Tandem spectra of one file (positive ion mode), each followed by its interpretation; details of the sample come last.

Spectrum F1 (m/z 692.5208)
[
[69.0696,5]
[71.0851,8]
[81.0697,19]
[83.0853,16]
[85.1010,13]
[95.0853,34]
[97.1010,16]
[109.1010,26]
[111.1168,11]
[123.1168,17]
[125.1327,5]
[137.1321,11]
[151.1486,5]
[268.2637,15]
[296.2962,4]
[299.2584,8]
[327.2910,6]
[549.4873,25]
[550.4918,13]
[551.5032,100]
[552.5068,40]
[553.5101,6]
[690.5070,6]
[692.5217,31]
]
Fragments are those of a phosphatidylethanolamine. Mass fits PE 32:0, C37H74NO8P, as [M+H]+. Sum composition; the individual chains are not resolved. RT 16.3 min.
Peak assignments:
  692.5217: C37H75NO8P+ (precursor)
  551.5032: C35H67O4+
  550.4918: C31H69NO4P+
  549.4873: C35H65O4+
  327.2910: C20H39O3+
  299.2584: C18H35O3+
  268.2637: C17H34NO+
  151.1486: C11H19+
  125.1327: C9H17+
  111.1168: C8H15+
  109.1010: C8H13+
  97.1010: C7H13+
  95.0853: C7H11+
  85.1010: C6H13+
  83.0853: C6H11+
  81.0697: C6H9+
  71.0851: C5H11+
  69.0696: C5H9+

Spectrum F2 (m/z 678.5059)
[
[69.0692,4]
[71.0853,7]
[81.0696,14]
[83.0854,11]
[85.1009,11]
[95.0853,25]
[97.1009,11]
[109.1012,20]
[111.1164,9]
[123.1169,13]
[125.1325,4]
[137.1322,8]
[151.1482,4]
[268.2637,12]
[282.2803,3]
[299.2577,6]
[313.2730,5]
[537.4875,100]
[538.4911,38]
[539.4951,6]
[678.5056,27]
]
Fragments are those of a phosphatidylethanolamine. Mass fits PE 31:0, C36H72NO8P, as [M+H]+. RT 16.5 min.
Peak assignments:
  678.5056: C36H73NO8P+ (precursor)
  537.4875: C34H65O4+
  313.2730: C19H37O3+
  299.2577: C18H35O3+
  268.2637: C17H34NO+
  151.1482: C11H19+
  125.1325: C9H17+
  111.1164: C8H15+
  109.1012: C8H13+
  97.1009: C7H13+
  95.0853: C7H11+
  85.1009: C6H13+
  83.0854: C6H11+
  81.0696: C6H9+
  71.0853: C5H11+
  69.0692: C5H9+

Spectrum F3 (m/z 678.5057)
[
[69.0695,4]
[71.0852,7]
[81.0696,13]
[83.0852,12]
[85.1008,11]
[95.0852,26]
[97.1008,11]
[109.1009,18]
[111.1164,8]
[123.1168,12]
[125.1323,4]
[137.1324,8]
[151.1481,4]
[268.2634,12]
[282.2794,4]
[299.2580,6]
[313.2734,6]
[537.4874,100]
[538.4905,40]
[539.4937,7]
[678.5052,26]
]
Lipid: PE 31:0 (C36H72NO8P, [M+H]+). RT 16.7 min.
Peak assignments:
  678.5052: C36H73NO8P+ (precursor)
  537.4874: C34H65O4+
  313.2734: C19H37O3+
  299.2580: C18H35O3+
  268.2634: C17H34NO+
  151.1481: C11H19+
  125.1323: C9H17+
  111.1164: C8H15+
  109.1009: C8H13+
  97.1008: C7H13+
  95.0852: C7H11+
  85.1008: C6H13+
  83.0852: C6H11+
  81.0696: C6H9+
  71.0852: C5H11+

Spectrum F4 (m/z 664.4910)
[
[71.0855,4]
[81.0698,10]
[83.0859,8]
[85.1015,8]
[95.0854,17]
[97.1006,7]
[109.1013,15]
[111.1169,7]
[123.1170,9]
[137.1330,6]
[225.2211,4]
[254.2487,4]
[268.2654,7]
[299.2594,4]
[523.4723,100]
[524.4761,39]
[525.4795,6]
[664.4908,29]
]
phosphatidylethanolamine; PE 30:0; C35H70NO8P; [M+H]+. Sum composition; the individual chains are not resolved. RT 16.5 min.
Peak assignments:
  664.4908: C35H71NO8P+ (precursor)
  523.4723: C33H63O4+
  268.2654: C17H34NO+
  254.2487: C16H32NO+
  111.1169: C8H15+
  109.1013: C8H13+
  97.1006: C7H13+
  95.0854: C7H11+
  85.1015: C6H13+
  83.0859: C6H11+
  81.0698: C6H9+

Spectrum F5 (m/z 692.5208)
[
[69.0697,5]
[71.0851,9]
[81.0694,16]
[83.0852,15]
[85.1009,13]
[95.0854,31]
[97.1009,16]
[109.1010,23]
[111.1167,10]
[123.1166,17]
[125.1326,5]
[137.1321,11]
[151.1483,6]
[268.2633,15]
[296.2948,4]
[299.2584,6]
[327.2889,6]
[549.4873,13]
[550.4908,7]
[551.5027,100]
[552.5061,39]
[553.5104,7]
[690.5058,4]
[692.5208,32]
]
Lipid: PE 32:0 (C37H74NO8P, [M+H]+). RT 16.8 min.
Peak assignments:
  692.5208: C37H75NO8P+ (precursor)
  551.5027: C35H67O4+
  550.4908: C31H69NO4P+
  549.4873: C35H65O4+
  327.2889: C20H39O3+
  299.2584: C18H35O3+
  268.2633: C17H34NO+
  151.1483: C11H19+
  125.1326: C9H17+
  111.1167: C8H15+
  109.1010: C8H13+
  97.1009: C7H13+
  95.0854: C7H11+
  85.1009: C6H13+
  83.0852: C6H11+
  81.0694: C6H9+
  71.0851: C5H11+
  69.0697: C5H9+

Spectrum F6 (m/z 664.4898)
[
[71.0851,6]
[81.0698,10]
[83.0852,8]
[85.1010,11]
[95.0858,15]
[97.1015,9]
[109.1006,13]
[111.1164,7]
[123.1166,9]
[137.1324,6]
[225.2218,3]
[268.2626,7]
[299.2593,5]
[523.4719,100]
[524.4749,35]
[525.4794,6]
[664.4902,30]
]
Fragments are those of a phosphatidylethanolamine. Mass fits PE 30:0, C35H70NO8P, as [M+H]+. RT 16.3 min.
Peak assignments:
  664.4902: C35H71NO8P+ (precursor)
  523.4719: C33H63O4+
  299.2593: C18H35O3+
  268.2626: C17H34NO+
  111.1164: C8H15+
  109.1006: C8H13+
  97.1015: C7H13+
  95.0858: C7H11+
  85.1010: C6H13+
  83.0852: C6H11+
  81.0698: C6H9+
  71.0851: C5H11+

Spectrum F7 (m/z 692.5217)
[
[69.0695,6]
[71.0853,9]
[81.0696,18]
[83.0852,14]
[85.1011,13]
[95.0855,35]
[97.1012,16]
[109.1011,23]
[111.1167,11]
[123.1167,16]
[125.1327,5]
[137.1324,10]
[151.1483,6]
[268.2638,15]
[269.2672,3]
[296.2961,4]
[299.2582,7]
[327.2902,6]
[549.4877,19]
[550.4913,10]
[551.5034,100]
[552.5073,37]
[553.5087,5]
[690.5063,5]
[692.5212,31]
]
Level 3: PE 32:0 | C37H74NO8P | [M+H]+. Sum composition; the individual chains are not resolved. RT 16.5 min.
Peak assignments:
  692.5212: C37H75NO8P+ (precursor)
  551.5034: C35H67O4+
  550.4913: C31H69NO4P+
  549.4877: C35H65O4+
  327.2902: C20H39O3+
  299.2582: C18H35O3+
  296.2961: C19H38NO+
  268.2638: C17H34NO+
  151.1483: C11H19+
  125.1327: C9H17+
  111.1167: C8H15+
  109.1011: C8H13+
  97.1012: C7H13+
  95.0855: C7H11+
  85.1011: C6H13+
  83.0852: C6H11+
  81.0696: C6H9+
  71.0853: C5H11+
  69.0695: C5H9+

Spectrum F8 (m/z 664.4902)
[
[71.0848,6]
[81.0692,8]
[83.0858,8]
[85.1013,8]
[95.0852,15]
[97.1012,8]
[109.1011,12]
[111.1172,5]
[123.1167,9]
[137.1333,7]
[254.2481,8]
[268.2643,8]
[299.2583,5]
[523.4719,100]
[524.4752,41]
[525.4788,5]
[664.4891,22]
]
Lipid: PE 30:0 (C35H70NO8P, [M+H]+). RT 16.8 min.
Peak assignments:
  664.4891: C35H71NO8P+ (precursor)
  523.4719: C33H63O4+
  299.2583: C18H35O3+
  268.2643: C17H34NO+
  254.2481: C16H32NO+
  111.1172: C8H15+
  109.1011: C8H13+
  97.1012: C7H13+
  95.0852: C7H11+
  85.1013: C6H13+
  83.0858: C6H11+
  81.0692: C6H9+
  71.0848: C5H11+

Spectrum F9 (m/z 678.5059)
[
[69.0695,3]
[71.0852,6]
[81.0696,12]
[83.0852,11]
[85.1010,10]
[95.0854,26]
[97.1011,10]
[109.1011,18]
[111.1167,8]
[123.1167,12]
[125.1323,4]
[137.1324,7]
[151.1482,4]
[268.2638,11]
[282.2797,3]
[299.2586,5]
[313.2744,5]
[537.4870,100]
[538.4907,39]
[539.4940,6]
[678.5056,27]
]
Fragments are those of a phosphatidylethanolamine. Mass fits PE 31:0, C36H72NO8P, as [M+H]+. RT 16.7 min.
Peak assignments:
  678.5056: C36H73NO8P+ (precursor)
  537.4870: C34H65O4+
  313.2744: C19H37O3+
  299.2586: C18H35O3+
  268.2638: C17H34NO+
  125.1323: C9H17+
  111.1167: C8H15+
  109.1011: C8H13+
  97.1011: C7H13+
  95.0854: C7H11+
  85.1010: C6H13+
  83.0852: C6H11+
  81.0696: C6H9+
  71.0852: C5H11+

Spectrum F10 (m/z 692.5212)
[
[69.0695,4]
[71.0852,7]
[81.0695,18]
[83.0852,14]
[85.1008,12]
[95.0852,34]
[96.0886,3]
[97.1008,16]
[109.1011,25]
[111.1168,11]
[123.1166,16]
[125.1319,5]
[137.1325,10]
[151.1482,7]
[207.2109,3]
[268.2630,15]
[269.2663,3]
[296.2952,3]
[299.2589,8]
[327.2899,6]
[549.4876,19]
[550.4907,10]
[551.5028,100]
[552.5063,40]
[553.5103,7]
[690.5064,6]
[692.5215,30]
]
phosphatidylethanolamine; PE 32:0; C37H74NO8P; [M+H]+. Only the total of carbons and double bonds is known. RT 16.5 min.
Peak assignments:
  692.5215: C37H75NO8P+ (precursor)
  551.5028: C35H67O4+
  550.4907: C31H69NO4P+
  549.4876: C35H65O4+
  327.2899: C20H39O3+
  299.2589: C18H35O3+
  268.2630: C17H34NO+
  151.1482: C11H19+
  125.1319: C9H17+
  111.1168: C8H15+
  109.1011: C8H13+
  97.1008: C7H13+
  95.0852: C7H11+
  85.1008: C6H13+
  83.0852: C6H11+
  81.0695: C6H9+
  71.0852: C5H11+

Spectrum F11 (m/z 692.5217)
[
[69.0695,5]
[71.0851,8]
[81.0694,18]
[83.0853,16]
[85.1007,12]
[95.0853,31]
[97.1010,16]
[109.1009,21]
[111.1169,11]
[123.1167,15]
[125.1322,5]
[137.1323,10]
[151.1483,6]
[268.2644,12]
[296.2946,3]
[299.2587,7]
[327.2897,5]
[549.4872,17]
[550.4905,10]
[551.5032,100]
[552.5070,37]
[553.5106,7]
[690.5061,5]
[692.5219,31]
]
Fragments are those of a phosphatidylethanolamine. Mass fits PE 32:0, C37H74NO8P, as [M+H]+. RT 16.6 min.
Peak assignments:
  692.5219: C37H75NO8P+ (precursor)
  551.5032: C35H67O4+
  550.4905: C31H69NO4P+
  549.4872: C35H65O4+
  327.2897: C20H39O3+
  299.2587: C18H35O3+
  268.2644: C17H34NO+
  151.1483: C11H19+
  125.1322: C9H17+
  111.1169: C8H15+
  109.1009: C8H13+
  97.1010: C7H13+
  95.0853: C7H11+
  85.1007: C6H13+
  83.0853: C6H11+
  81.0694: C6H9+
  71.0851: C5H11+
  69.0695: C5H9+

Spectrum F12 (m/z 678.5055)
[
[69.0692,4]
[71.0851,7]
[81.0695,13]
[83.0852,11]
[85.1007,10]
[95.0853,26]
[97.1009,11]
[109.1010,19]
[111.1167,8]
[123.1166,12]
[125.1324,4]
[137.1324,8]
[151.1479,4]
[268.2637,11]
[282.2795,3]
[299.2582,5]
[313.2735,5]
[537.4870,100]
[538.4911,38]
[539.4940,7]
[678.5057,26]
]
Fragments are those of a phosphatidylethanolamine. Mass fits PE 31:0, C36H72NO8P, as [M+H]+. Only the total of carbons and double bonds is known. RT 16.8 min.
Peak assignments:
  678.5057: C36H73NO8P+ (precursor)
  537.4870: C34H65O4+
  313.2735: C19H37O3+
  299.2582: C18H35O3+
  268.2637: C17H34NO+
  151.1479: C11H19+
  125.1324: C9H17+
  111.1167: C8H15+
  109.1010: C8H13+
  97.1009: C7H13+
  95.0853: C7H11+
  85.1007: C6H13+
  83.0852: C6H11+
  81.0695: C6H9+
  71.0851: C5H11+
  69.0692: C5H9+

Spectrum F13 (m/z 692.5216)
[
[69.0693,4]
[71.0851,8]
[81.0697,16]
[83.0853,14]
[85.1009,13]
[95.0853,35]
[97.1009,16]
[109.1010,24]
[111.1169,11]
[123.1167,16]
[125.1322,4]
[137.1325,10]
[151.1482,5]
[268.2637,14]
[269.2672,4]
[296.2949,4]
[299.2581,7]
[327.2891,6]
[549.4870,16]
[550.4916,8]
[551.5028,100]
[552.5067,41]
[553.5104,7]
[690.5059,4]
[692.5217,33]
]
Lipid: PE 32:0 (C37H74NO8P, [M+H]+). Sum composition; the individual chains are not resolved. RT 16.8 min.
Peak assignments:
  692.5217: C37H75NO8P+ (precursor)
  551.5028: C35H67O4+
  549.4870: C35H65O4+
  327.2891: C20H39O3+
  299.2581: C18H35O3+
  268.2637: C17H34NO+
  151.1482: C11H19+
  125.1322: C9H17+
  111.1169: C8H15+
  109.1010: C8H13+
  97.1009: C7H13+
  95.0853: C7H11+
  85.1009: C6H13+
  83.0853: C6H11+
  81.0697: C6H9+
  71.0851: C5H11+
  69.0693: C5H9+

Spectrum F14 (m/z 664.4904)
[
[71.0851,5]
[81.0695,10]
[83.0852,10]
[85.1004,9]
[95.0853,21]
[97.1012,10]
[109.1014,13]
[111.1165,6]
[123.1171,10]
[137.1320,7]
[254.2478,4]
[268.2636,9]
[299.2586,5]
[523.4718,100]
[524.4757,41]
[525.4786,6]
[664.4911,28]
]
Level 3: PE 30:0 | C35H70NO8P | [M+H]+. RT 16.6 min.
Peak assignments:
  664.4911: C35H71NO8P+ (precursor)
  523.4718: C33H63O4+
  299.2586: C18H35O3+
  268.2636: C17H34NO+
  111.1165: C8H15+
  109.1014: C8H13+
  97.1012: C7H13+
  95.0853: C7H11+
  85.1004: C6H13+
  83.0852: C6H11+
  81.0695: C6H9+
  71.0851: C5H11+

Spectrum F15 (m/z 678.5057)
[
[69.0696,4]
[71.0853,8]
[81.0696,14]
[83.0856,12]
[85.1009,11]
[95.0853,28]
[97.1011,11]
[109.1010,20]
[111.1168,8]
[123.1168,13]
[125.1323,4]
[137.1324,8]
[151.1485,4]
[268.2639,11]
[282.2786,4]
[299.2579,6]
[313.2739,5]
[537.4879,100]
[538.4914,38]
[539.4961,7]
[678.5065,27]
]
phosphatidylethanolamine; PE 31:0; C36H72NO8P; [M+H]+. Only the total of carbons and double bonds is known. RT 16.5 min.
Peak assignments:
  678.5065: C36H73NO8P+ (precursor)
  537.4879: C34H65O4+
  313.2739: C19H37O3+
  299.2579: C18H35O3+
  268.2639: C17H34NO+
  125.1323: C9H17+
  111.1168: C8H15+
  109.1010: C8H13+
  97.1011: C7H13+
  95.0853: C7H11+
  85.1009: C6H13+
  83.0856: C6H11+
  81.0696: C6H9+
  71.0853: C5H11+

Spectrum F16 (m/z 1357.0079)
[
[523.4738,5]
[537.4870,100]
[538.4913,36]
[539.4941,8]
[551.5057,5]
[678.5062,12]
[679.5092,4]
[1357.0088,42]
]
Not annotated. RT 16.7 min.

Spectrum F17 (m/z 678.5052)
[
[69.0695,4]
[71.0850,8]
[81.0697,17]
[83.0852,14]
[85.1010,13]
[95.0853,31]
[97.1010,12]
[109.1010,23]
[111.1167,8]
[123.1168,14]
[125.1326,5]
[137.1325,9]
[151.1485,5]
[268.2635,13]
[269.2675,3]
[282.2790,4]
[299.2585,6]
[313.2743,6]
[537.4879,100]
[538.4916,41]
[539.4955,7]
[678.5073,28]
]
PE 31:0, C36H72NO8P, [M+H]+; phosphatidylethanolamine by its class-specific fragments. Only the total of carbons and double bonds is known. RT 16.4 min.
Peak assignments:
  678.5073: C36H73NO8P+ (precursor)
  537.4879: C34H65O4+
  313.2743: C19H37O3+
  299.2585: C18H35O3+
  282.2790: C18H36NO+
  268.2635: C17H34NO+
  151.1485: C11H19+
  125.1326: C9H17+
  111.1167: C8H15+
  109.1010: C8H13+
  97.1010: C7H13+
  95.0853: C7H11+
  85.1010: C6H13+
  83.0852: C6H11+
  81.0697: C6H9+
  71.0850: C5H11+

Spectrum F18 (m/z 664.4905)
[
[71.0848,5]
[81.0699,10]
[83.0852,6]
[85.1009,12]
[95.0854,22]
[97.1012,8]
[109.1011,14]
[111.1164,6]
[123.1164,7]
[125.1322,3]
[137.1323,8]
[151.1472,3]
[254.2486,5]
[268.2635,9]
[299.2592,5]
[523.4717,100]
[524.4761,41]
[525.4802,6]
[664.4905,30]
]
[M+H]+ of PE 30:0, C35H70NO8P (rule-based lipid annotation). Sum composition; the individual chains are not resolved. RT 16.5 min.
Peak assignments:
  664.4905: C35H71NO8P+ (precursor)
  523.4717: C33H63O4+
  299.2592: C18H35O3+
  268.2635: C17H34NO+
  254.2486: C16H32NO+
  111.1164: C8H15+
  109.1011: C8H13+
  97.1012: C7H13+
  95.0854: C7H11+
  85.1009: C6H13+
  83.0852: C6H11+
  81.0699: C6H9+
  71.0848: C5H11+

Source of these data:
MS platform: impact
Run type: blank
Dataset: Burkholderia trimethoprim LB
